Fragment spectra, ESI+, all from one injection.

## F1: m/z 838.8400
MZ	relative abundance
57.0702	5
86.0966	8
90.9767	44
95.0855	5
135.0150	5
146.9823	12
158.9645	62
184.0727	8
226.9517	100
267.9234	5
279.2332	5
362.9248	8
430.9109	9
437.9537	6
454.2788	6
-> Unassigned. Observed at 351 s.

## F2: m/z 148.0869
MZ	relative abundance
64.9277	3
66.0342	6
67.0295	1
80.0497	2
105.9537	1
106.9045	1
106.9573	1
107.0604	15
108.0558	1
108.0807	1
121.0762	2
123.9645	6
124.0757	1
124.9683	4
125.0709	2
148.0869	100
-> Ion formula C8H10N3+; adduct and structure open. Possibly formed in the source. Estimated probability 1.00. Observed at 350 s.
Peak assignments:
- 66.0342 C4H4N+
- 67.0295 C3H3N2+
- 80.0497 C5H6N+
- 107.0604 C6H7N2+
- 108.0558 C5H6N3+
- 108.0807 C7H10N+
- 121.0762 C7H9N2+
- 148.0869 C8H10N3+ precursor

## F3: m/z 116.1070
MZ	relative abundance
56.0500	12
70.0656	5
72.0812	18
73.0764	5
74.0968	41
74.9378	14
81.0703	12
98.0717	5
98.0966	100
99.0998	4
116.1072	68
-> Ion formula C6H14NO+; adduct and structure open. Estimated probability 1.00. Observed at 251 s.
Peak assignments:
- 56.0500 C3H6N+
- 70.0656 C4H8N+
- 72.0812 C4H10N+
- 74.0968 C4H12N+
- 81.0703 C6H9+
- 98.0966 C6H12N+
- 116.1072 C6H14NO+ precursor

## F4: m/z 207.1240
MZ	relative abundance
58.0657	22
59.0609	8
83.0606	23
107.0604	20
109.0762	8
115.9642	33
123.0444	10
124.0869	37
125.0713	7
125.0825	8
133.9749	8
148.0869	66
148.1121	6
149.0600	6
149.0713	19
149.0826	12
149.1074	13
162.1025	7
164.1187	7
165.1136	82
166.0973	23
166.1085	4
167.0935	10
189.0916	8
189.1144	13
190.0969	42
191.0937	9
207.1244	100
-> Ion formula C10H15N4O+; adduct and structure open. Estimated probability 1.00. Observed at 349 s.
Peak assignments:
- 58.0657 C3H8N+
- 59.0609 C2H7N2+
- 83.0606 C4H7N2+
- 107.0604 C6H7N2+
- 109.0762 C6H9N2+
- 124.0869 C6H10N3+
- 125.0713 C6H9N2O+
- 125.0825 C5H9N4+
- 148.0869 C8H10N3+
- 149.0713 C8H9N2O+
- 149.0826 C7H9N4+
- 149.1074 C9H13N2+
- 162.1025 C9H12N3+
- 164.1187 C9H14N3+
- 165.1136 C8H13N4+
- 166.0973 C8H12N3O+
- 167.0935 C7H11N4O+
- 189.1144 C10H13N4+
- 190.0969 C10H12N3O+
- 191.0937 C9H11N4O+
- 207.1244 C10H15N4O+ precursor

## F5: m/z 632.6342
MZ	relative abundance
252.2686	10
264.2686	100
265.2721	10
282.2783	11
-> Fragments are those of a ceramide. Mass fits Cer 18:1;O2/24:0, C42H83NO3, as [M+H-H2O]+. Double-bond positions are not determined. Observed at 272 s.
Peak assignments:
- 252.2686 C17H34N+
- 264.2686 C18H34N+
- 282.2783 C18H36NO+

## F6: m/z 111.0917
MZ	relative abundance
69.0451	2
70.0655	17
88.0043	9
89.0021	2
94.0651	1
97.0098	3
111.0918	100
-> Ion formula C6H11N2+; adduct and structure open. Estimated probability 1.00. Observed at 284 s.
Peak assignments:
- 69.0451 C3H5N2+
- 70.0655 C4H8N+
- 111.0918 C6H11N2+ precursor

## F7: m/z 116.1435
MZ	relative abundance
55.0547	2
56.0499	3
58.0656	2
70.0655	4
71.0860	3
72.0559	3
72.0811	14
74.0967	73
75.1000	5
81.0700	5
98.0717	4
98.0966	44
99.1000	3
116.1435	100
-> C7H18N+; most likely C7H17N as [M+H]+. No structure assigned. Class: Organonitrogen compounds. Estimated probability 0.97. Observed at 344 s.
Peak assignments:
- 72.0811 C4H10N+
- 74.0967 C4H12N+
- 116.1435 C7H18N+ precursor
Possible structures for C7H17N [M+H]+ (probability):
- N,N-diethylpropan-2-amine, CCN(CC)C(C)C: 5%
- CCCN(CC)CC: 5%
- something else: 90%

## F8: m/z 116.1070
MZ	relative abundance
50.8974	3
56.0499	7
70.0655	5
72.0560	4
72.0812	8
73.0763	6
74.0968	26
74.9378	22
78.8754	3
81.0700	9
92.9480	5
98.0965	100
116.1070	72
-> Ion formula C6H14NO+; adduct and structure open. Estimated probability 1.00. Observed at 220 s.
Peak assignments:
- 56.0499 C3H6N+
- 70.0655 C4H8N+
- 72.0812 C4H10N+
- 74.0968 C4H12N+
- 81.0700 C6H9+
- 98.0965 C6H12N+
- 116.1070 C6H14NO+ precursor

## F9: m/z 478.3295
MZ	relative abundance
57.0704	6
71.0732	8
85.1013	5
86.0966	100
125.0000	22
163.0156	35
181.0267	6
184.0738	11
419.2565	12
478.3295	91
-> Lipid LPC 16:0 (C24H50NO7P, [M+H-H2O]+); chains and positions are not fixed. Estimated probability 0.95. Observed at 355 s.
Peak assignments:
- 57.0704 C4H9+
- 85.1013 C6H13+
- 86.0966 C5H12N+
- 125.0000 C2H6O4P+
- 163.0156 C5H8O4P+
- 181.0267 C5H10O5P+
- 184.0738 C5H15NO4P+
- 419.2565 C21H40O6P+
- 478.3295 C24H49NO6P+ precursor

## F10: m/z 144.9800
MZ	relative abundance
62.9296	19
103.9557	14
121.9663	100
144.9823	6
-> Unknown. Observed at 324 s.

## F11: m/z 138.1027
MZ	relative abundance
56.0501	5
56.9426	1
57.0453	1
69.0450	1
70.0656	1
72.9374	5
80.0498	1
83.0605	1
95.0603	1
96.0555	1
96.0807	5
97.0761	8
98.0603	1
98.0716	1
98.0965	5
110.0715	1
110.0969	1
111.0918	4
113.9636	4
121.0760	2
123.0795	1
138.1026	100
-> Ion formula C7H12N3+; adduct and structure open. Estimated probability 1.00. Observed at 343 s.
Peak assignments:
- 56.0501 C3H6N+
- 57.0453 C2H5N2+
- 69.0450 C3H5N2+
- 70.0656 C4H8N+
- 80.0498 C5H6N+
- 83.0605 C4H7N2+
- 95.0603 C5H7N2+
- 96.0555 C4H6N3+
- 96.0807 C6H10N+
- 97.0761 C5H9N2+
- 98.0716 C4H8N3+
- 98.0965 C6H12N+
- 110.0715 C5H8N3+
- 111.0918 C6H11N2+
- 121.0760 C7H9N2+
- 138.1026 C7H12N3+ precursor

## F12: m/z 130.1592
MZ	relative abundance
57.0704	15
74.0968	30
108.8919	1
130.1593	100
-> Ion formula C8H20N+; adduct and structure open. Class: Organonitrogen compounds. Estimated probability 1.00. Observed at 312 s.
Peak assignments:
- 57.0704 C4H9+
- 74.0968 C4H12N+
- 130.1593 C8H20N+ precursor

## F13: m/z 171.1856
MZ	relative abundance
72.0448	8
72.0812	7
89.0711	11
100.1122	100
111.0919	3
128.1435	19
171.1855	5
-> Ion formula C10H23N2+; adduct and structure open. Estimated probability 0.98. Observed at 350 s.
Peak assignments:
- 72.0812 C4H10N+
- 100.1122 C6H14N+
- 128.1435 C8H18N+
- 171.1855 C10H23N2+ precursor

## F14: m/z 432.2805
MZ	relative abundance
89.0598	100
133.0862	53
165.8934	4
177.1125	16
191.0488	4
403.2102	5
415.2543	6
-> [M+NH4]+ of C18H38O10: Nonaethylene glycol, OCCOCCOCCOCCOCCOCCOCCOCCOCCO, or an isomer much like it. Class: Organooxygen compounds. Estimated probability 0.93. Observed at 595 s.
Peak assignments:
- 89.0598 C4H9O2+
- 133.0862 C6H13O3+
- 177.1125 C8H17O4+
- 415.2543 C18H39O10+
Possible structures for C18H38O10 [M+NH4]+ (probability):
- Nonaethylene glycol, OCCOCCOCCOCCOCCOCCOCCOCCOCCO: 43%
- something else: 57%

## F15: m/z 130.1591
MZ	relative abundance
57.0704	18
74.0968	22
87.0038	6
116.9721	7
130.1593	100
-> Ion formula C8H20N+; adduct and structure open. Class: Organonitrogen compounds. Estimated probability 1.00. Observed at 219 s.
Peak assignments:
- 57.0704 C4H9+
- 74.0968 C4H12N+
- 130.1593 C8H20N+ precursor

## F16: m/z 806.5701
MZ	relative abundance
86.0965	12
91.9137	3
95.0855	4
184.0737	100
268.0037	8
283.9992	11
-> phosphatidylcholine; PC 38:6; C46H80NO8P; [M+H]+. Only the total of carbons and double bonds is known. Observed at 174 s.
Peak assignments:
- 86.0965 C5H12N+
- 184.0737 C5H15NO4P+

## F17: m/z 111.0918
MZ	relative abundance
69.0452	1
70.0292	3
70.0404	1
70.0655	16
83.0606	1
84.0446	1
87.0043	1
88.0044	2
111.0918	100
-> Ion formula C6H11N2+; adduct and structure open. Estimated probability 0.99. Observed at 345 s.
Peak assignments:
- 70.0655 C4H8N+
- 83.0606 C4H7N2+
- 111.0918 C6H11N2+ precursor

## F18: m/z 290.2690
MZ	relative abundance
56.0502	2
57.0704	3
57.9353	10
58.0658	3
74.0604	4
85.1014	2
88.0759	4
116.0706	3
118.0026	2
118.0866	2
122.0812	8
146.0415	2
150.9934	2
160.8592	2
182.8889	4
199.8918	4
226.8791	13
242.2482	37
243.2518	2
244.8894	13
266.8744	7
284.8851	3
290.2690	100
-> Ion formula C16H36NO3+; adduct and structure open. Estimated probability 0.94. Observed at 619 s.
Peak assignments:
- 56.0502 C3H6N+
- 57.0704 C4H9+
- 58.0658 C3H8N+
- 74.0604 C3H8NO+
- 85.1014 C6H13+
- 88.0759 C4H10NO+
- 116.0706 C5H10NO2+
- 118.0866 C5H12NO2+
- 122.0812 C4H12NO3+
- 242.2482 C15H32NO+
- 290.2690 C16H36NO3+ precursor
Possible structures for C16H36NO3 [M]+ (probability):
- dodecyl-hydroxy-bis(2-hydroxyethyl)azanium, CCCCCCCCCCCC[N+](O)(CCO)CCO: 30%
- CCCCCCCCCCCC[N+](CO)(CO)CCO (in silico): 4%
- something else: 66%

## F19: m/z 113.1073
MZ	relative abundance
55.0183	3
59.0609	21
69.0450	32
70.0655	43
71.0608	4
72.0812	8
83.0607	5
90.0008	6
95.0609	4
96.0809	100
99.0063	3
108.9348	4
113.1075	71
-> C6H13N2+; most likely C6H12N2 as [M+H]+. No structure assigned. Estimated probability 0.96. Observed at 244 s.
Peak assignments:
- 59.0609 C2H7N2+
- 69.0450 C3H5N2+
- 70.0655 C4H8N+
- 71.0608 C3H7N2+
- 72.0812 C4H10N+
- 83.0607 C4H7N2+
- 96.0809 C6H10N+
- 113.1075 C6H13N2+ precursor

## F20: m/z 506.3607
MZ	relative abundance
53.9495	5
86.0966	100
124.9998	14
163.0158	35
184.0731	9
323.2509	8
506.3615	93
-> Ion formula C26H53NO6P+; adduct and structure open. Estimated probability 1.00. Observed at 358 s.
Peak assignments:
- 86.0966 C5H12N+
- 124.9998 C2H6O4P+
- 163.0158 C5H8O4P+
- 184.0731 C5H15NO4P+
- 506.3615 C26H53NO6P+ precursor

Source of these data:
Instrument: Q Exactive
Study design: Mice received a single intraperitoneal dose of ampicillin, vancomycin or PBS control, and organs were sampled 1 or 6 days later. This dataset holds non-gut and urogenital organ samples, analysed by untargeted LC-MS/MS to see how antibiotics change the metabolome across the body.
Run details: run type: blank
Dataset: ABX 3D Mouse Plates 22-28
